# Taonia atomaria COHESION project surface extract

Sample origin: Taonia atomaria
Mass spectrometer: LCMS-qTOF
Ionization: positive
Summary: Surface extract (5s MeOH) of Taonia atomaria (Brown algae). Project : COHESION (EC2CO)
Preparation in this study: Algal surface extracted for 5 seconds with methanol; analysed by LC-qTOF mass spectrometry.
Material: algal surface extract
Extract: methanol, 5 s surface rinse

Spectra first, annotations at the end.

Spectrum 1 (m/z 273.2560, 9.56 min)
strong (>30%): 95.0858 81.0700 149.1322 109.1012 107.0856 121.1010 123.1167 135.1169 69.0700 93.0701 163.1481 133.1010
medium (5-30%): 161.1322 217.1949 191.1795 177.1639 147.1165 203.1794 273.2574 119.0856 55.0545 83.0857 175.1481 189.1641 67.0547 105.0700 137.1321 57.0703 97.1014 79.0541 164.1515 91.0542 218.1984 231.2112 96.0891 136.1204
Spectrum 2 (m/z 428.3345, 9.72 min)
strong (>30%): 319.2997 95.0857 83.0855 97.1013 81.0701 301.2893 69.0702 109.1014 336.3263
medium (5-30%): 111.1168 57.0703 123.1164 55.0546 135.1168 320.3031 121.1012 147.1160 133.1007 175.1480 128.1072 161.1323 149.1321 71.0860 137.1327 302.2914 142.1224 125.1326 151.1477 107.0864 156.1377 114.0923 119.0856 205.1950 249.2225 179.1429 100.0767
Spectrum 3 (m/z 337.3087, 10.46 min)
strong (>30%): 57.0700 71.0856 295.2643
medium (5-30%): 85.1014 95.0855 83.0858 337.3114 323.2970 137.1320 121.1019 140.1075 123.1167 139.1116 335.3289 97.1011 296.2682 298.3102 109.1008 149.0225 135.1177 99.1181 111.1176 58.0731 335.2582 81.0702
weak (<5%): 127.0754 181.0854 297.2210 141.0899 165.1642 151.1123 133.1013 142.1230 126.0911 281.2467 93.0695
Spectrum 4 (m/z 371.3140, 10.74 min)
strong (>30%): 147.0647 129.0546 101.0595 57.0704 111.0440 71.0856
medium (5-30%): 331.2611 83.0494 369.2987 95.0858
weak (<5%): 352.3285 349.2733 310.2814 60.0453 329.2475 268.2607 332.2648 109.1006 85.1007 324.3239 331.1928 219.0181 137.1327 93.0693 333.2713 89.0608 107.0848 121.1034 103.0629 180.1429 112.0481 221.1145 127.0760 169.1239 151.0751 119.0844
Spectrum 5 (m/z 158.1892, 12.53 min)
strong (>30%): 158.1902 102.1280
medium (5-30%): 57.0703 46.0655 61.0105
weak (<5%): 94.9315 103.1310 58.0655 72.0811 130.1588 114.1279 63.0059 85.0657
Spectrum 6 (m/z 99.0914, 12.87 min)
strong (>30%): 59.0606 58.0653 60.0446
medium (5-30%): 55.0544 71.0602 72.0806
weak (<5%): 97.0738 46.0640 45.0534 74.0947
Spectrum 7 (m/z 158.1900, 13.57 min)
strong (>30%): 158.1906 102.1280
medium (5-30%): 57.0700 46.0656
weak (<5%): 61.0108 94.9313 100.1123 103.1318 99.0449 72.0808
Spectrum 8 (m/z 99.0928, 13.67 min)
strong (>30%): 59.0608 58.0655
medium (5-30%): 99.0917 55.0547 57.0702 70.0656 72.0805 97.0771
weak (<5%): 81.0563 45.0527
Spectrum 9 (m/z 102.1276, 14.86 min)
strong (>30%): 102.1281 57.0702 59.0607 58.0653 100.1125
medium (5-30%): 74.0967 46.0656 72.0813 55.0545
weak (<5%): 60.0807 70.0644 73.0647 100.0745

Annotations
1 (273.2560): The ion is C20H33+. Estimated probability 1.00.
Peak assignments: 273.2574 C20H33+ precursor | 231.2112 C17H27+ | 217.1949 C16H25+ | 203.1794 C15H23+ | 191.1795 C14H23+ | 189.1641 C14H21+ | 177.1639 C13H21+ | 175.1481 C13H19+ | 163.1481 C12H19+ | 161.1322 C12H17+ | 149.1322 C11H17+ | 147.1165 C11H15+ | 137.1321 C10H17+ | 135.1169 C10H15+ | 133.1010 C10H13+ | 123.1167 C9H15+ | 121.1010 C9H13+ | 119.0856 C9H11+ | 109.1012 C8H13+ | 107.0856 C8H11+ | 105.0700 C8H9+ | 97.1014 C7H13+ | 95.0858 C7H11+ | 93.0701 C7H9+ | 91.0542 C7H7+ | 83.0857 C6H11+ | 81.0700 C6H9+ | 79.0541 C6H7+ | 69.0700 C5H9+ | 67.0547 C5H7+ | 57.0703 C4H9+ | 55.0545 C4H7+
2 (428.3345): The ion is C24H46NO5+.
Peak assignments: 336.3263 C22H42NO+ | 319.2997 C22H39O+ | 301.2893 C22H37+ | 249.2225 C17H29O+ | 205.1950 C15H25+ | 179.1429 C12H19O+ | 175.1480 C13H19+ | 161.1323 C12H17+ | 156.1377 C9H18NO+ | 151.1477 C11H19+ | 149.1321 C11H17+ | 147.1160 C11H15+ | 137.1327 C10H17+ | 135.1168 C10H15+ | 133.1007 C10H13+ | 125.1326 C9H17+ | 123.1164 C9H15+ | 121.1012 C9H13+ | 119.0856 C9H11+ | 111.1168 C8H15+ | 109.1014 C8H13+ | 107.0864 C8H11+ | 97.1013 C7H13+ | 95.0857 C7H11+ | 83.0855 C6H11+ | 81.0701 C6H9+ | 71.0860 C5H11+ | 69.0702 C5H9+ | 57.0703 C4H9+ | 55.0546 C4H7+
3 (337.3087): The ion is C22H41O2+. Estimated probability 0.99.
Peak assignments: 337.3114 C22H41O2+ precursor | 295.2643 C19H35O2+ | 139.1116 C9H15O+ | 137.1320 C10H17+ | 135.1177 C10H15+ | 127.0754 C7H11O2+ | 123.1167 C9H15+ | 121.1019 C9H13+ | 111.1176 C8H15+ | 109.1008 C8H13+ | 97.1011 C7H13+ | 95.0855 C7H11+ | 85.1014 C6H13+ | 83.0858 C6H11+ | 81.0702 C6H9+ | 71.0856 C5H11+ | 57.0700 C4H9+
4 (371.3140): [M+H]+ of C22H42O4. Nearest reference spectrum Di(2-ethylhexyl) adipate, CCCCC(CC)COC(=O)CCCCC(=O)OCC(CC)CCCC; the fit is partial, so an isomer is as likely. (Lipids and lipid-like molecules / Fatty Acyls).
Peak assignments: 147.0647 C6H11O4+ | 129.0546 C6H9O3+ | 111.0440 C6H7O2+ | 101.0595 C5H9O2+ | 83.0494 C5H7O+ | 71.0856 C5H11+ | 57.0704 C4H9+
5 (158.1892): C10H24N+; most likely C10H23N as [M+H]+. No structure assigned. Likely class: Organonitrogen compounds.
Candidates for C10H23N [M+H]+, with the chance of each: N-butyl-N-ethylbutan-1-amine, CCCCN(CC)CCCC, p=0.06 | N,N-dipropylbutan-1-amine, CCCCN(CCC)CCC, p=0.04 | not listed, p=0.90
Peak assignments: 158.1902 C10H24N+ precursor | 102.1280 C6H16N+ | 58.0655 C3H8N+ | 57.0703 C4H9+ | 46.0655 C2H8N+
6 (99.0914): The ion is C5H11N2+. Estimated probability 1.00.
Peak assignments: 72.0806 C4H10N+ | 71.0602 C3H7N2+ | 59.0606 C2H7N2+ | 58.0653 C3H8N+ | 55.0544 C4H7+
7 (158.1900): C10H24N+; most likely C10H23N as [M+H]+. No structure assigned. Likely class: Organonitrogen compounds.
Candidates for C10H23N [M+H]+, with the chance of each: N-butyl-N-ethylbutan-1-amine, CCCCN(CC)CCCC, p=0.06 | N,N-dipropylbutan-1-amine, CCCCN(CCC)CCC, p=0.04 | not listed, p=0.90
Peak assignments: 158.1906 C10H24N+ precursor | 102.1280 C6H16N+ | 100.1123 C6H14N+ | 57.0700 C4H9+ | 46.0656 C2H8N+
8 (99.0928): The ion is C5H11N2+.
Peak assignments: 99.0917 C5H11N2+ precursor | 72.0805 C4H10N+ | 70.0656 C4H8N+ | 59.0608 C2H7N2+ | 58.0655 C3H8N+ | 57.0702 C4H9+ | 55.0547 C4H7+
9 (102.1276): C6H16N+; most likely C6H15N as [M+H]+. No structure assigned. Likely class: Organonitrogen compounds. Estimated probability 0.91.
Candidates for C6H15N [M+H]+, with the chance of each: N,N-dimethylbutylamine, CCCCN(C)C, p=0.39 | Triethylamine, CCN(CC)CC, p=0.24 | not listed, p=0.37
Peak assignments: 102.1281 C6H16N+ precursor | 74.0967 C4H12N+ | 72.0813 C4H10N+ | 60.0807 C3H10N+ | 58.0653 C3H8N+ | 57.0702 C4H9+ | 55.0545 C4H7+ | 46.0656 C2H8N+
